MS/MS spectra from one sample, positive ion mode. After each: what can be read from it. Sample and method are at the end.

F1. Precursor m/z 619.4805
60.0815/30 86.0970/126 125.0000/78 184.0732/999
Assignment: SM 28:1;O2, C33H67N2O6P, [M+H]+; sphingomyelin by its class-specific fragments. It comes off at 405 s.
Peak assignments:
- 86.0970: C5H12N+
- 125.0000: C2H6O4P+
- 184.0732: C5H15NO4P+

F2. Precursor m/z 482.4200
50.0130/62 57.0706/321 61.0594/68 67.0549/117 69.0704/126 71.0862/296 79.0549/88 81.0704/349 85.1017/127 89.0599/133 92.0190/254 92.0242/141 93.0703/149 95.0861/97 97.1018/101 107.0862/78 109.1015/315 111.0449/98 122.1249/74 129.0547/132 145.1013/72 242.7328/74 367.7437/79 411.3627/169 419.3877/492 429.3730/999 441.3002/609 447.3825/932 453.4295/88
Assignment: C29H56NO4+; most likely C29H52O4 as [M+NH4]+. No structure assigned. It comes off at 500 s.
Peak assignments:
- 57.0706: C4H9+
- 67.0549: C5H7+
- 69.0704: C5H9+
- 71.0862: C5H11+
- 79.0549: C6H7+
- 81.0704: C6H9+
- 85.1017: C6H13+
- 93.0703: C7H9+
- 95.0861: C7H11+
- 97.1018: C7H13+
- 107.0862: C8H11+
- 109.1015: C8H13+
- 111.0449: C6H7O2+
- 129.0547: C6H9O3+
- 145.1013: C11H13+
- 411.3627: C29H47O+
- 429.3730: C29H49O2+

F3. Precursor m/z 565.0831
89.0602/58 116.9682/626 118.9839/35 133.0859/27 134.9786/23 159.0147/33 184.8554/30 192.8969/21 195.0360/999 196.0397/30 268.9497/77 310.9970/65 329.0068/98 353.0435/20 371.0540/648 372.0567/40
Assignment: No annotation. It comes off at 616 s.

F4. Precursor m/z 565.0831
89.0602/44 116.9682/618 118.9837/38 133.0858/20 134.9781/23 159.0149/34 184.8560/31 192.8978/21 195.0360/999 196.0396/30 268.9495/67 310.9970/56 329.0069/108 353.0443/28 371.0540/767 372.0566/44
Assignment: Not annotated. It comes off at 652 s.

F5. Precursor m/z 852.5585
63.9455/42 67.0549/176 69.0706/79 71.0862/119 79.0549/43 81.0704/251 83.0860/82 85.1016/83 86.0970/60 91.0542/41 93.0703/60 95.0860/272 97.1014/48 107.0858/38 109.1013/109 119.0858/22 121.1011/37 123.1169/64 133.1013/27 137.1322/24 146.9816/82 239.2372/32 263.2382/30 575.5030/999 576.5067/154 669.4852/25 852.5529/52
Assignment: [M+NH4]+ of PI 34:2, C43H79O13P. It comes off at 682 s.
Peak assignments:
- 67.0549: C5H7+
- 69.0706: C5H9+
- 71.0862: C5H11+
- 79.0549: C6H7+
- 81.0704: C6H9+
- 83.0860: C6H11+
- 85.1016: C6H13+
- 91.0542: C7H7+
- 93.0703: C7H9+
- 95.0860: C7H11+
- 97.1014: C7H13+
- 109.1013: C8H13+
- 123.1169: C9H15+
- 575.5030: C37H67O4+
- 852.5529: precursor

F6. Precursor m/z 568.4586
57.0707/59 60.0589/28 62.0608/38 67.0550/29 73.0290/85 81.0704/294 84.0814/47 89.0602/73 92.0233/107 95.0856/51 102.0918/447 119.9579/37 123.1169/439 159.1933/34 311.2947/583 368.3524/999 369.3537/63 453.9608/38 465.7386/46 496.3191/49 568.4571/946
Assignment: C33H62NO6+; most likely C33H61NO6 as [M+H]+. No structure assigned. Likely class: Fatty Acyls. It comes off at 686 s.
Structure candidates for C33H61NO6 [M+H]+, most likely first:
- 0.22 CCCCCCCCCCCCCCCCCC(=O)OCCN1C(C)(C)CC(OC(=O)CCC(=O)O)CC1(C)C (in silico)
- 0.78 other
Peak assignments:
- 57.0707: C4H9+
- 73.0290: C3H5O2+
- 81.0704: C6H9+
- 84.0814: C5H10N+
- 95.0856: C7H11+
- 102.0918: C5H12NO+
- 123.1169: C9H15+
- 311.2947: C20H39O2+
- 368.3524: C23H46NO2+
- 568.4571: precursor

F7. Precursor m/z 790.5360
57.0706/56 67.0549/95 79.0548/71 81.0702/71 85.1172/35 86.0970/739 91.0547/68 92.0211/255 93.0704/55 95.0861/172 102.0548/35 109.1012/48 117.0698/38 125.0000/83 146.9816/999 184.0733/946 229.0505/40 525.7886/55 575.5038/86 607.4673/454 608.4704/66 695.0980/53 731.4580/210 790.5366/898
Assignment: Composition C43H78NNaO8P+; not identified further. It comes off at 740 s.
Peak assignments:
- 57.0706: C4H9+
- 67.0549: C5H7+
- 79.0548: C6H7+
- 81.0702: C6H9+
- 86.0970: C5H12N+
- 91.0547: C7H7+
- 93.0704: C7H9+
- 95.0861: C7H11+
- 109.1012: C8H13+
- 146.9816: C2H5NaO4P+
- 229.0505: C13H9O4+
- 790.5366: precursor

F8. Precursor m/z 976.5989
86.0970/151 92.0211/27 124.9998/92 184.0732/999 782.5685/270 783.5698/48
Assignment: Unknown. It comes off at 780 s.

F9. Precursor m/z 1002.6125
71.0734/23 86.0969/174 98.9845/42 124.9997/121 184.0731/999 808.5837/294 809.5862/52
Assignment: No annotation. It comes off at 821 s.

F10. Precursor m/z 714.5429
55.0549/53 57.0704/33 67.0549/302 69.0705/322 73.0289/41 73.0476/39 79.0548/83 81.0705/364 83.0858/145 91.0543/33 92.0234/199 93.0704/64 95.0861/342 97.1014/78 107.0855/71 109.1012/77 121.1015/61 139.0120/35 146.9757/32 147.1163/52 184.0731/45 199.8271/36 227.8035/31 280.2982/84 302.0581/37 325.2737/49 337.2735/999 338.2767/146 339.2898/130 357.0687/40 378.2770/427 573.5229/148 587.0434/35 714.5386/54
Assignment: Best ion formula, uncertain: C40H77NO7P+. It comes off at 899 s.
Peak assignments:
- 55.0549: C4H7+
- 67.0549: C5H7+
- 69.0705: C5H9+
- 73.0289: C3H5O2+
- 79.0548: C6H7+
- 81.0705: C6H9+
- 83.0858: C6H11+
- 93.0704: C7H9+
- 95.0861: C7H11+
- 97.1014: C7H13+
- 107.0855: C8H11+
- 109.1012: C8H13+
- 121.1015: C9H13+
- 147.1163: C11H15+
- 184.0731: C5H15NO4P+
- 325.2737: C20H37O3+
- 337.2735: C21H37O3+
- 339.2898: C21H39O3+
- 378.2770: C19H41NO4P+
- 714.5386: precursor

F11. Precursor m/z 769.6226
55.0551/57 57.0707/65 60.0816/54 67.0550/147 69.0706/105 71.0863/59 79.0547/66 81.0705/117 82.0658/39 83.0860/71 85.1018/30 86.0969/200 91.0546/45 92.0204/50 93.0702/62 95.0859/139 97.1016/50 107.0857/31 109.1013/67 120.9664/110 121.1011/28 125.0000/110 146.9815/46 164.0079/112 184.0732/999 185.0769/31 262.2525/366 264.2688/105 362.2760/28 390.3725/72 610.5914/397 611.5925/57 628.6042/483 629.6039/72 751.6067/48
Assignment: Composition C44H86N2O6P+; not identified further. Likely class: Organic phosphoric acids and derivatives. It comes off at 931 s.
Peak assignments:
- 55.0551: C4H7+
- 57.0707: C4H9+
- 60.0816: C3H10N+
- 67.0550: C5H7+
- 69.0706: C5H9+
- 71.0863: C5H11+
- 79.0547: C6H7+
- 81.0705: C6H9+
- 83.0860: C6H11+
- 86.0969: C5H12N+
- 91.0546: C7H7+
- 93.0702: C7H9+
- 95.0859: C7H11+
- 97.1016: C7H13+
- 109.1013: C8H13+
- 125.0000: C2H6O4P+
- 184.0732: C5H15NO4P+
- 264.2688: C18H34N+
- 628.6042: C42H78NO2+

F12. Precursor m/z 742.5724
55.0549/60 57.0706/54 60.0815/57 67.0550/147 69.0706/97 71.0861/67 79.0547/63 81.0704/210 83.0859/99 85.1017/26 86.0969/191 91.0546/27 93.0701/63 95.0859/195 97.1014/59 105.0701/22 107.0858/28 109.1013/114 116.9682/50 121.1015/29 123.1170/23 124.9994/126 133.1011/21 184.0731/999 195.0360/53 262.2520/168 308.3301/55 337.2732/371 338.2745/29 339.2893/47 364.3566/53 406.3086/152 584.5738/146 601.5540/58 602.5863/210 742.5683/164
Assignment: Composition C42H81NO7P+; not identified further. It comes off at 931 s.
Peak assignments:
- 55.0549: C4H7+
- 57.0706: C4H9+
- 60.0815: C3H10N+
- 67.0550: C5H7+
- 69.0706: C5H9+
- 71.0861: C5H11+
- 79.0547: C6H7+
- 81.0704: C6H9+
- 83.0859: C6H11+
- 86.0969: C5H12N+
- 93.0701: C7H9+
- 95.0859: C7H11+
- 97.1014: C7H13+
- 109.1013: C8H13+
- 124.9994: C2H6O4P+
- 184.0731: C5H15NO4P+
- 339.2893: C21H39O3+
- 406.3086: C21H45NO4P+
- 742.5683: precursor

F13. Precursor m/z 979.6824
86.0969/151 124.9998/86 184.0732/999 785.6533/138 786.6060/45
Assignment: Unassigned. It comes off at 932 s.

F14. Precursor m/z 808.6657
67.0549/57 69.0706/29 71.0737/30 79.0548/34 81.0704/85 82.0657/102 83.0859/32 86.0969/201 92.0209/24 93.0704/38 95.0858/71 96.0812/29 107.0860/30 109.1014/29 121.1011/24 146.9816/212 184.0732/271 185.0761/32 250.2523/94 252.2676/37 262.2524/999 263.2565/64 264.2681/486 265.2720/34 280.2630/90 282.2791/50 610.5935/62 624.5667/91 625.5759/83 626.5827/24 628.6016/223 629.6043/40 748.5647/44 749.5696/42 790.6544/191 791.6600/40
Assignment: HexCer 42:3;O2, C48H89NO8, [M+H]+; hexosylceramide by its class-specific fragments. It comes off at 935 s.
Peak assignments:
- 67.0549: C5H7+
- 81.0704: C6H9+
- 82.0657: C5H8N+
- 95.0858: C7H11+
- 282.2791: C18H36NO+
- 610.5935: C42H76NO+

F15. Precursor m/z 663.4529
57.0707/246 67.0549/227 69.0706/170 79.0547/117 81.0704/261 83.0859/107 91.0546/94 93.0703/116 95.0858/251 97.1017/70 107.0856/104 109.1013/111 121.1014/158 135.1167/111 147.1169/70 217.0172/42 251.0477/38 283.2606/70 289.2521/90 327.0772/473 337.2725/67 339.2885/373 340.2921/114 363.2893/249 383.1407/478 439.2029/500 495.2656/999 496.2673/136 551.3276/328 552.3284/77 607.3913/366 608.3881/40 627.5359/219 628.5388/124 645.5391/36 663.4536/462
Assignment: C42H64O4P+; most likely C42H63O4P as [M+H]+. No structure assigned. It comes off at 939 s.
Structure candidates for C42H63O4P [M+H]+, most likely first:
- 0.30 Tris(2,4-di-tert-butylphenyl)phosphate, CC(C)(C)c1ccc(OP(=O)(Oc2ccc(C(C)(C)C)cc2C(C)(C)C)Oc2ccc(C(C)(C)C)cc2C(C)(C)C)c(C(C)(C)C)c1
- 0.08 tris(3,5-ditert-butylphenyl) phosphate, CC(C)(C)c1cc(OP(=O)(Oc2cc(C(C)(C)C)cc(C(C)(C)C)c2)Oc2cc(C(C)(C)C)cc(C(C)(C)C)c2)cc(C(C)(C)C)c1
- 0.05 tris(2,5-ditert-butylphenyl) phosphate, CC(C)(C)c1ccc(C(C)(C)C)c(OP(=O)(Oc2cc(C(C)(C)C)ccc2C(C)(C)C)Oc2cc(C(C)(C)C)ccc2C(C)(C)C)c1
- 0.57 other
Peak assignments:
- 57.0707: C4H9+
- 67.0549: C5H7+
- 69.0706: C5H9+
- 79.0547: C6H7+
- 81.0704: C6H9+
- 83.0859: C6H11+
- 91.0546: C7H7+
- 93.0703: C7H9+
- 95.0858: C7H11+
- 97.1017: C7H13+
- 107.0856: C8H11+
- 109.1013: C8H13+
- 121.1014: C9H13+
- 135.1167: C10H15+
- 147.1169: C11H15+
- 383.1407: C22H24O4P+
- 495.2656: C30H40O4P+
- 607.3913: C38H56O4P+
- 663.4536: precursor

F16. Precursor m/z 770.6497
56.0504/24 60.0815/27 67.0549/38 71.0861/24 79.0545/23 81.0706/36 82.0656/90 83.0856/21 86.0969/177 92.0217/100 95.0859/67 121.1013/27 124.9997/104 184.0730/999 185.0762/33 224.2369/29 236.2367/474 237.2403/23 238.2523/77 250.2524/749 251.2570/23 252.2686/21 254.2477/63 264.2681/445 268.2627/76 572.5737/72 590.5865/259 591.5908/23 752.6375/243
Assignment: HexCer 39:1;O2, C45H87NO8, [M+H]+; hexosylceramide by its class-specific fragments. It comes off at 950 s.
Peak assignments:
- 82.0656: C5H8N+
- 95.0859: C7H11+
- 254.2477: C16H32NO+

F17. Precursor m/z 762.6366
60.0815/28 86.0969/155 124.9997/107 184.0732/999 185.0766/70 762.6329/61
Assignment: Lipid: PC O-35:0 (C43H88NO7P, [M+H]+). Only the total of carbons and double bonds is known. It comes off at 953 s.
Peak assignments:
- 86.0969: C5H12N+
- 124.9997: C2H6O4P+
- 184.0732: C5H15NO4P+
- 762.6329: precursor

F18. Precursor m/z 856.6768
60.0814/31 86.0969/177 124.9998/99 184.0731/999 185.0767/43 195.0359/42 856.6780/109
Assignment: Composition C49H95NO8P+; not identified further. It comes off at 959 s.
Peak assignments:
- 86.0969: C5H12N+
- 124.9998: C2H6O4P+
- 184.0731: C5H15NO4P+
- 856.6780: precursor

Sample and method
Acquired on: Q-Exactive MS
Study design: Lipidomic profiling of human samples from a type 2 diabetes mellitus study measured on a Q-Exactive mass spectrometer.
Run type: pooled QC
Title: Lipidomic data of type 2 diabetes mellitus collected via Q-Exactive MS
Keywords: metabolomics
